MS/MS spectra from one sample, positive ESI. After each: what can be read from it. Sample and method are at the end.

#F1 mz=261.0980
strong (>30%): 114.066 [C4H8N3O+ (loss of C8H5NO2)]
medium (5-30%): 113.058 136.076 [C8H10NO+ (loss of C4H3N3O2)] 216.032 261.097 [C12H13N4O3+ (precursor)]
weak (<5%): 148.039
Annotation: C12H13N4O3+; most likely C12H12N4O3 as [M+H]+. No structure assigned. RT 134 s.
Possible structures for C12H12N4O3 [M+H]+ (probability): 36% CN1C(N)=NC(=O)C1C1(O)C(=O)Nc2ccccc21; 64% other

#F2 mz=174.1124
strong (>30%): 138.091 [C8H12NO+ (loss of 2 H2O)] 156.102 [C8H14NO2+ (loss of H2O)]
medium (5-30%): 93.070 [C7H9+ (loss of CH7NO3)] 95.086 [C7H11+ (loss of CH5NO3)] 96.045 [C5H6NO+ (loss of C3H10O2)] 97.065 [C6H9O+ (loss of C2H7NO2)] 110.097 [C7H12N+ (loss of CH2O2 + H2O)] 132.081 139.075 [C8H11O2+ (loss of H2O + NH3)] 174.112 [C8H16NO3+ (precursor)]
Annotation: Ion formula C8H16NO3+; adduct and structure open. RT 176 s.

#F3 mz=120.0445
strong (>30%): 92.050 [C6H6N+ (loss of CO)] 120.044 [C7H6NO+ (precursor)]
medium (5-30%): 56.050 65.039 [C5H5+ (loss of C2HNO)] 74.061 84.960 97.008 102.970
weak (<5%): 61.040 103.054
Annotation: Ion formula C7H6NO+; adduct and structure open. May be an in-source fragment. RT 266 s.

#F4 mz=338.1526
strong (>30%): 189.123 [C8H17N2O3+ (loss of C8H7NS)] 338.152 [C16H24N3O3S+ (precursor)]
medium (5-30%): 70.066 [C4H8N+] 84.081 [C5H10N+] 113.107 [C6H13N2+] 123.026 [C7H7S+] 146.081 [C6H12NO3+ (loss of C10H12N2S)] 150.037 [C8H8NS+ (loss of C8H16N2O3)] 162.055 [C9H8NO2+ (loss of C7H16N2OS)] 172.096 [C8H14NO3+ (loss of C8H10N2S)]
Annotation: C16H24N3O3S+; most likely C16H23N3O3S as [M+H]+. No structure assigned. RT 276 s.

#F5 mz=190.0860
strong (>30%): 103.055 [C8H7+ (loss of C3H5NO2)] 107.049 [C7H7O+ (loss of C4H5NO)] 131.049 [C9H7O+ (loss of C2H5NO)]
medium (5-30%): 79.055 [C6H7+ (loss of C5H5NO2)] 144.081 [C10H10N+ (loss of CH2O2)] 149.060 [C9H9O2+ (loss of C2H3N)] 154.086 167.055 172.097 190.086 [C11H12NO2+ (precursor)]
Annotation: Ion formula C11H12NO2+; adduct and structure open. RT 277 s.

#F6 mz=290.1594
strong (>30%): 85.029 [C4H5O2+] 254.043 272.009 290.159 [C13H24NO6+ (precursor)]
medium (5-30%): 101.060 [C5H9O2+ (loss of C8H15NO4)] 129.055 [C6H9O3+ (loss of C7H15NO3)] 190.072 [C7H12NO5+ (loss of C6H12O)] 218.067 [C8H12NO6+ (loss of C5H12)] 231.086 [C10H15O6+ (loss of C3H9N)] 236.033
Annotation: [M+H]+ of CAR 6:1;O2, C13H23NO6 (rule-based lipid annotation). RT 283 s.

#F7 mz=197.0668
strong (>30%): 140.045 [C5H6N3O2+ (loss of C2H3NO)] 197.067 [C7H9N4O3+ (precursor)]
medium (5-30%): 87.092 121.028 122.032 158.056 [C5H8N3O3+ (loss of C2HN)] 174.984
weak (<5%): 69.045 [C3H5N2+ (loss of C4H4N2O3)] 70.066 [C4H8N+ (loss of C3HN3O3)] 81.070
Annotation: C7H9N4O3+; most likely C7H8N4O3 as [M+H]+. No structure assigned. Likely class: Imidazopyrimidines. RT 289 s.
Possible structures for C7H8N4O3 [M+H]+ (probability): 26% 1,7-dimethyluric acid, Cn1c(=O)[nH]c2[nH]c(=O)n(C)c2c1=O; 5% 1,9-dimethyluric acid, Cn1c(=O)[nH]c2c([nH]c(=O)n2C)c1=O; 4% 1,3-dimethyluric acid, Cn1c(=O)c2[nH]c(=O)[nH]c2n(C)c1=O; 65% other

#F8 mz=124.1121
strong (>30%): 57.071 [C4H9+ (loss of C4H5N)] 68.050 [C4H6N+ (loss of C4H8)] 124.112 [C8H14N+ (precursor)]
medium (5-30%): 82.066 [C5H8N+ (loss of C3H6)] 96.045 107.086 [C8H11+ (loss of NH3)] 112.040
Annotation: Ion formula C8H14N+; adduct and structure open. May be an in-source fragment. RT 292 s.

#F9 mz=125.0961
strong (>30%): 55.055 [C4H7+ (loss of C4H6O)] 84.960 107.086 [C8H11+ (loss of H2O)] 108.045 125.096 [C8H13O+ (precursor)]
medium (5-30%): 55.018 [C3H3O+ (loss of C5H10)] 79.055 [C6H7+ (loss of C2H6O)] 80.050 83.050 [C5H7O+ (loss of C3H6)] 111.021
Annotation: Ion formula C8H13O+; adduct and structure open. May be an in-source fragment. RT 292 s.

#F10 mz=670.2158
strong (>30%): 146.060 188.070 205.097
medium (5-30%): 144.080 [C10H10N+] 409.185 466.128
weak (<5%): 118.065 [C8H8N+] 132.081 159.091 [C10H11N2+] 170.060
Annotation: Ion C32H29FN9O7+; neutral C32H28FN9O7, RDBE 23; structure open. RT 293 s.

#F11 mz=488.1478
strong (>30%): 312.116 [C22H16O2+•] 488.148 [C23H26N3O7S+ (precursor)]
medium (5-30%): 70.066 [C4H8N+] 198.037 226.032 [C13H8NOS+] 236.094 237.102 243.058 [C13H11N2OS+] 269.074 295.089
Annotation: C23H26N3O7S+; most likely C23H25N3O7S as [M+H]+. No structure assigned. Likely class: Benzothiazepines. RT 295 s.
Possible structures for C23H25N3O7S [M+H]+ (probability): 23% O=C(O)C1OC(Oc2ccc3c(c2)Sc2ccccc2C(N2CCNCC2)=N3)C(O)C(O)C1O (in silico); 77% other

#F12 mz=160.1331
strong (>30%): 57.071 [C4H9+ (loss of C4H9NO2)] 97.102 [C7H13+ (loss of CH5NO2)] 142.122 [C8H16NO+ (loss of H2O)]
medium (5-30%): 55.055 [C4H7+ (loss of C4H11NO2)] 76.040 [C2H6NO2+ (loss of C6H12)] 83.086 [C6H11+ (loss of C2H7NO2)] 85.065 [C5H9O+ (loss of C3H9NO)] 124.112 [C8H14N+ (loss of 2 H2O)] 125.096 [C8H13O+ (loss of H2O + NH3)] 160.133 [C8H18NO2+ (precursor)]
Annotation: Ion formula C8H18NO2+; adduct and structure open. Likely class: Carboxylic acids and derivatives. RT 304 s.

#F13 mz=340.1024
strong (>30%): 164.070 [C9H10NO2+ (loss of C6H8O6)] 340.103 [C15H18NO8+ (precursor)]
medium (5-30%): 85.029 [C4H5O2+] 95.013 [C5H3O2+] 141.018 [C6H5O4+ (loss of C9H13NO4)] 226.032
weak (<5%): 71.013 73.029 113.023 [C5H5O3+] 146.060
Annotation: C15H18NO8+; most likely C15H17NO8 as [M+H]+. No structure assigned. Likely class: Organooxygen compounds. RT 309 s.
Possible structures for C15H17NO8 [M+H]+ (probability): 29% O=C1CCc2cc(OC3OC(C(=O)O)C(O)C(O)C3O)ccc2N1; 4% C=CC(=O)Nc1ccc(OC2OC(C(=O)O)C(O)C(O)C2O)cc1; 4% 5-Hydroxy-6-methoxyindole glucuronide, COc1cc2[nH]ccc2cc1OC1OC(C(=O)O)C(O)C(O)C1O; 63% other

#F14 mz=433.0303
strong (>30%): 256.998 [C8H11Cl2O5+ (loss of C7H4N4O2)]
medium (5-30%): 229.004 [C7H11Cl2O4+] 433.030 [C15H15Cl2N4O7+ (precursor)]
weak (<5%): 186.982 [C7H5Cl2N2+]
Annotation: C15H15Cl2N4O7+; most likely C15H14Cl2N4O7 as [M+H]+. No structure assigned. RT 312 s.
Possible structures for C15H14Cl2N4O7 [M+H]+ (probability): 46% Nc1nc(=O)c(-c2cccc(Cl)c2Cl)nn1C1OC(C(=O)O)C(O)C(O)C1O; 6% Nc1nnc(-c2cccc(Cl)c2Cl)c(=O)n1C1OC(C(=O)O)C(O)C(O)C1O (in silico); 48% other

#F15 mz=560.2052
strong (>30%): 221.107 253.079 384.173 560.205 [C27H34N3O8S+ (precursor)]
medium (5-30%): 158.117 [C8H16NO2+] 210.037 247.123 [C17H15N2+] 279.094
Annotation: C27H34N3O8S+; most likely C27H33N3O8S as [M+H]+. No structure assigned. Likely class: Benzothiazepines. RT 320 s.
Possible structures for C27H33N3O8S [M+H]+ (probability): 22% O=C(O)C1OC(OCCOCCN2CCN(C3=Nc4ccccc4Sc4ccccc43)CC2)C(O)C(O)C1O (in silico); 3% O=COC1OC(OCCOCCN2CCN(C3=Nc4ccccc4Sc4ccccc43)CC2)C(O)C(O)C1O; 75% other

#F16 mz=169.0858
strong (>30%): 123.080 [C8H11O+ (loss of CH2O2)] 151.075 [C9H11O2+ (loss of H2O)] 169.086 [C9H13O3+ (precursor)]
medium (5-30%): 67.055 [C5H7+ (loss of C4H6O3)] 81.070 [C6H9+ (loss of C3H4O3)] 95.086 [C7H11+ (loss of C2H2O3)] 105.070 [C8H9+ (loss of CH2O2 + H2O)] 109.065 [C7H9O+ (loss of C2H4O2)] 123.044 [C7H7O2+ (loss of C2H6O)] 133.065 [C9H9O+ (loss of 2 H2O)]
Annotation: C9H13O3+; most likely C9H12O3 as [M+H]+. No structure assigned. RT 336 s.
Possible structures for C9H12O3 [M+H]+ (probability): 18% Epoxyoxophorone, CC1(C)CC(=O)C2OC2(C)C1=O; 82% other

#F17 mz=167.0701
strong (>30%): 84.960 93.070 [C7H9+ (loss of C2H2O3)] 121.065 [C8H9O+ (loss of CH2O2)] 149.059 [C9H9O2+ (loss of H2O)]
medium (5-30%): 53.039 [C4H5+ (loss of C5H6O3)] 79.055 [C6H7+ (loss of C3H4O3)] 91.055 [C7H7+ (loss of C2H4O3)] 95.049 [C6H7O+ (loss of C3H4O2)] 107.049 [C7H7O+ (loss of C2H4O2)] 167.070 [C9H11O3+ (precursor)]
Annotation: Ion formula C9H11O3+; adduct and structure open. RT 346 s.

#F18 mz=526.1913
strong (>30%): 93.070 [C7H9+] 121.065 [C8H9O+] 149.059 [C9H9O2+] 167.070 [C9H11O3+] 343.101
medium (5-30%): 84.081 91.055 [C7H7+] 102.092 131.050 [C9H7O+] 350.232
Annotation: Ion formula C24H32NO12+; adduct and structure open. Likely class: Prenol lipids. RT 346 s.

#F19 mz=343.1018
strong (>30%): 93.070 [C7H9+] 121.065 [C8H9O+] 149.059 [C9H9O2+ (loss of C6H10O7)] 167.070 [C9H11O3+ (loss of C6H8O6)]
medium (5-30%): 53.039 [C4H5+] 91.055 [C7H7+]
weak (<5%): 79.055 [C6H7+] 95.049 107.049 139.075
Annotation: Ion formula C15H19O9+; adduct and structure open. RT 347 s.

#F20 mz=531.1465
strong (>30%): 189.052 [C9H10NaO3+] 531.146 [C24H28NaO12+ (precursor)]
medium (5-30%): 149.059 [C9H9O2+] 207.063 [C9H12NaO4+]
weak (<5%): 96.947 121.065 199.021 217.032 [C6H10NaO7+] 263.137 383.092
Annotation: C24H28NaO12+; most likely C24H28O12 as [M+Na]+. No structure assigned. Another ion of the same compound would help confirm this. RT 347 s.

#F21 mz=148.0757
strong (>30%): 148.075 [C9H10NO+ (precursor)]
medium (5-30%): 133.052 [C8H7NO+•] 138.034
weak (<5%): 96.950 97.008 103.055 [C8H7+ (loss of CH3NO)] 105.034 [C7H5O+ (loss of C2H5N)] 120.024 120.081 [C8H10N+ (loss of CO)] 130.065 [C9H8N+ (loss of H2O)]
Annotation: C9H10NO+; most likely C9H9NO as [M+H]+. No structure assigned. Likely class: Indoles and derivatives. RT 353 s.
Possible structures for C9H9NO [M+H]+ (probability): 23% 3-methyl-2-oxindole, CC1C(O)=Nc2ccccc21; 4% 3-methyl-1H-indol-5-ol, Cc1c[nH]c2ccc(O)cc12; 73% other

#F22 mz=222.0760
strong (>30%): 121.028 [C7H5O2+ (loss of C4H7NO2)] 222.076 [C11H12NO4+ (precursor)]
medium (5-30%): 176.070 [C10H10NO2+ (loss of CH2O2)]
weak (<5%): 74.061 120.045 148.076 [C9H10NO+ (loss of C2H2O3)]
Annotation: C11H12NO4+; most likely C11H11NO4 as [M+H]+. No structure assigned. Likely class: Carboxylic acids and derivatives. RT 360 s.
Possible structures for C11H11NO4 [M+H]+ (probability): 39% Vulnibactin 2, CC1OC(c2ccccc2O)=NC1C(=O)O; 23% CC1(C(=O)O)COC(c2ccccc2O)=N1; 38% other

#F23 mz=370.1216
strong (>30%): 210.037 [C13H8NS+ (loss of C6H12N2O3)] 221.107 [C15H13N2+ (loss of C4H7NO3S)] 370.121 [C19H20N3O3S+ (precursor)]
medium (5-30%): 227.063 [C13H11N2S+ (loss of C6H9NO3)] 247.122 253.079 [C15H13N2S+ (loss of C4H7NO3)] 254.063 [C15H12NOS+ (loss of C4H8N2O2)] 279.094 308.121 322.155
Annotation: C19H20N3O3S+; most likely C19H19N3O3S as [M+H]+. No structure assigned. Likely class: Benzothiazepines. RT 375 s.
Possible structures for C19H19N3O3S [M+H]+ (probability): 19% O=C(O)C[N+]1([O-])CCN(C2=Nc3ccccc3Sc3ccccc32)CC1 (in silico); 81% other

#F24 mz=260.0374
strong (>30%): 108.045 [C6H6NO+ (loss of C7H4O2S)] 260.037 [C13H10NO3S+ (precursor)]
medium (5-30%): 80.050 [C5H6N+ (loss of C8H4O3S)] 167.073 [C12H9N+•] 168.080 [C12H10N+ (loss of CO3S)] 196.076 [C13H10NO+ (loss of O2S)]
weak (<5%): 93.037 178.064 236.950 242.026
Annotation: Ion formula probably C13H10NO3S+. RT 384 s.

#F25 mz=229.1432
strong (>30%): 109.101 [C8H13+ (loss of C4H8O4)] 127.112 [C8H15O+ (loss of C4H6O3)]
medium (5-30%): 69.070 [C5H9+ (loss of C7H12O4)] 123.117 [C9H15+ (loss of C3H6O4)] 137.096 [C9H13O+ (loss of C3H8O3)] 155.106 161.096 [C11H13O+ (loss of CH8O3)] 173.117 [C9H17O3+ (loss of C3H4O)] 179.106 [C11H15O2+ (loss of CH6O2)] 197.117 [C11H17O3+ (loss of CH4O)]
Annotation: C12H21O4+; most likely C12H20O4 as [M+H]+. No structure assigned. Likely class: Keto acids and derivatives. RT 396 s.

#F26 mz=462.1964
strong (>30%): 209.117 [C12H17O3+] 251.127 269.138
weak (<5%): 139.039 153.054 [C8H9O3+] 462.196 [C20H32NO11+ (precursor)]
Annotation: C20H32NO11+; most likely C20H28O11 as [M+NH4]+. No structure assigned. RT 403 s.

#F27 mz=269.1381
strong (>30%): 149.096 [C10H13O+ (loss of C4H8O4)] 209.117 [C12H17O3+ (loss of C2H4O2)]
medium (5-30%): 107.086 [C8H11+ (loss of C6H10O5)] 191.106 [C12H15O2+ (loss of C2H6O3)] 251.127 269.137 [C14H21O5+ (precursor)]
weak (<5%): 123.080 [C8H11O+ (loss of C6H10O4)] 145.100 205.122 207.101
Annotation: C14H21O5+; most likely C14H20O5 as [M+H]+. No structure assigned. RT 406 s.
Possible structures for C14H20O5 [M+H]+ (probability): 45% 3,4-dimethyl-5-carboxyethyl-2-furanpentanoic acid, Cc1c(CCCCC(=O)O)oc(CCC(=O)O)c1C; 21% CCCCCc1oc(CCC(=O)O)c(C(=O)O)c1C; 4% 2-[3-(carboxymethyl)-5-hydroxy-1-adamantyl]acetic acid, O=C(O)CC12CC3CC(O)(C1)CC(CC(=O)O)(C3)C2; 3% CC1CCC2CC(=O)OC3OC4(C)CCC1C23OO4; 27% other

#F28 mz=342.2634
strong (>30%): 85.029 [C4H5O2+] 342.263 [C19H36NO4+ (precursor)]
medium (5-30%): 60.082 [C3H10N+]
weak (<5%): 144.102 [C7H14NO2+ (loss of C12H22O2)] 163.148 [C12H19+ (loss of C7H17NO4)] 283.189
Annotation: C19H36NO4, [M]+: CAR 12:1 or an isomer (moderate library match). Compound class: acylcarnitine. RT 413 s.

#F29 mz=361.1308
strong (>30%): 201.046 [C13H10Cl+ (loss of C6H12N2O3)] 361.130 [C19H22ClN2O3+ (precursor)]
medium (5-30%): 143.081 [C6H11N2O2+] 165.070 [C13H9+ (loss of C6H13ClN2O3)] 166.077 [C13H10+•] 240.057
weak (<5%): 104.062 179.085 206.097 241.064
Annotation: C19H22ClN2O3+; most likely C19H21ClN2O3 as [M+H]+. No structure assigned. RT 448 s.
Possible structures for C19H21ClN2O3 [M+H]+ (probability): 22% O=C(O)C[N+]1([O-])CCN(C(c2ccccc2)c2ccc(Cl)cc2)CC1 (in silico); 78% other

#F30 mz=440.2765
strong (>30%): 86.097 [C5H12N+] 104.107 [C5H14NO+] 184.073 [C5H15NO4P+] 440.276 [C20H43NO7P+ (precursor)]
medium (5-30%): 60.081 [C3H10N+] 125.000 [C2H6O4P+]
weak (<5%): 57.071 [C4H9+] 71.074 257.211 422.267 [C20H41NO6P+ (loss of H2O)]
Annotation: Level 3: LPC 12:0 | C20H42NO7P | [M+H]+. RT 462 s.

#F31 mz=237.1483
strong (>30%): 195.138 [C12H19O2+ (loss of C2H2O)] 237.148 [C14H21O3+ (precursor)]
medium (5-30%): 95.086 [C7H11+ (loss of C7H10O3)] 135.080 [C9H11O+ (loss of C5H10O2)] 191.143 [C13H19O+ (loss of CH2O2)]
weak (<5%): 81.070 [C6H9+ (loss of C8H12O3)] 93.070 [C7H9+ (loss of C7H12O3)] 172.978 193.158 219.138 [C14H19O2+ (loss of H2O)]
Annotation: Ion formula C14H21O3+; adduct and structure open. RT 485 s.
Possible structures for C14H22O4 [M+H-H2O]+ (probability): 13% CCCCCc1oc(C(O)CC(=O)O)c(C)c1C (in silico); 3% CCCCCc1oc(CCC(=O)O)c(CO)c1C (in silico); 84% other

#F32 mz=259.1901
strong (>30%): 67.055 [C5H7+ (loss of C9H20O4)] 81.070 [C6H9+ (loss of C8H18O4)] 95.086 [C7H11+ (loss of C7H16O4)] 107.086 [C8H11+ (loss of C6H16O4)] 109.101 [C8H13+ (loss of C6H14O4)] 187.148 [C14H19+ (loss of H8O4)] 205.158 [C14H21O+ (loss of 3 H2O)] 223.169 259.190 [C14H27O4+ (precursor)]
medium (5-30%): 163.148 [C12H19+ (loss of C2H8O4)]
Annotation: C14H27O4+; most likely C14H26O4 as [M+H]+. No structure assigned. RT 487 s.

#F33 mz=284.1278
strong (>30%): 135.044 [C8H7O2+ (loss of C9H11NO)] 201.054 [C12H9O3+ (loss of C5H9N)] 284.127 [C17H18NO3+ (precursor)]
medium (5-30%): 110.060 [C6H8NO+ (loss of C11H10O2)] 115.054 [C9H7+ (loss of C8H11NO3)] 143.049 [C10H7O+ (loss of C7H11NO2)] 171.044 [C11H7O2+ (loss of C6H11NO)] 260.895
weak (<5%): 159.043 173.059 [C11H9O2+ (loss of C6H9NO)]
Annotation: C17H18NO3+; most likely C17H17NO3 as [M+H]+. No structure assigned. Likely class: Benzodioxoles. RT 553 s.
Possible structures for C17H17NO3 [M+H]+ (probability): 15% O=C(C=CC=Cc1ccc2c(c1)OCO2)N1C=CCCC1 (in silico); 85% other

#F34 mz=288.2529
strong (>30%): 88.076 [C4H10NO+] 106.086 [C4H12NO2+ (loss of C12H22O)] 288.253 [C16H34NO3+ (precursor)]
medium (5-30%): 57.071 [C4H9+] 70.066 [C4H8N+] 227.200
weak (<5%): 71.086 [C5H11+] 85.102 [C6H13+] 95.086 [C7H11+ (loss of C9H23NO3)] 270.241
Annotation: Lauryl diethanolamide, C16H33NO3, [M+H]+, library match (level 2). SMILES CCCCCCCCCCCC(=O)N(CCO)CCO Branching and double-bond position are not determined by this spectrum. Class: Lipids and lipid-like molecules > Fatty Acyls. RT 555 s.

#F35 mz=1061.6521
strong (>30%): 86.097 [C5H12N+] 146.981 1061.651 [C52H100N2NaO14P2+ (precursor)]
medium (5-30%): 67.055 [C5H7+] 71.074 81.070 [C6H9+] 95.086 [C7H11+] 104.107 [C5H14NO+] 337.273 [C19H38NaO3+] 483.247
Annotation: Ion formula C52H100N2NaO14P2+; adduct and structure open. Likely class: Glycerophospholipids. RT 595 s.

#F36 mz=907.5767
strong (>30%): 313.273 454.292 907.578 [C42H89N2O14P2+ (precursor)]
medium (5-30%): 57.070 [C4H9+] 62.061 [C2H8NO+] 86.097 [C5H12N+] 184.073 [C5H15NO4P+] 282.278
weak (<5%): 71.086 [C5H11+] 95.086
Annotation: Ion formula C42H89N2O14P2+; adduct and structure open. Likely class: Glycerophospholipids. RT 642 s.

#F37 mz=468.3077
strong (>30%): 327.289 450.297 468.307 [C22H47NO7P+ (precursor)]
medium (5-30%): 57.071 [C4H9+] 62.061 [C2H8NO+] 71.086 [C5H11+] 95.086 [C7H11+] 296.294
weak (<5%): 81.070 [C6H9+] 85.102 [C6H13+]
Annotation: LPE 17:0, C22H46NO7P, [M+H]+; lysophosphatidylethanolamine by its class-specific fragments. RT 693 s.

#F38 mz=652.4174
strong (>30%): 86.097 [C5H12N+] 184.073 [C5H15NO4P+] 652.417 [C32H63NO10P+ (precursor)]
medium (5-30%): 60.081 [C3H10N+] 125.000 [C2H6O4P+]
weak (<5%): 71.073 98.985 104.107
Annotation: Ion formula C32H63NO10P+; adduct and structure open. Likely class: Glycerophospholipids. RT 728 s.

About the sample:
Species: Homo sapiens
Study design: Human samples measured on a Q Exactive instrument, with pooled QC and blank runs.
Method: Q Exactive
Data set: data grenoble-08-06-2020-blabla
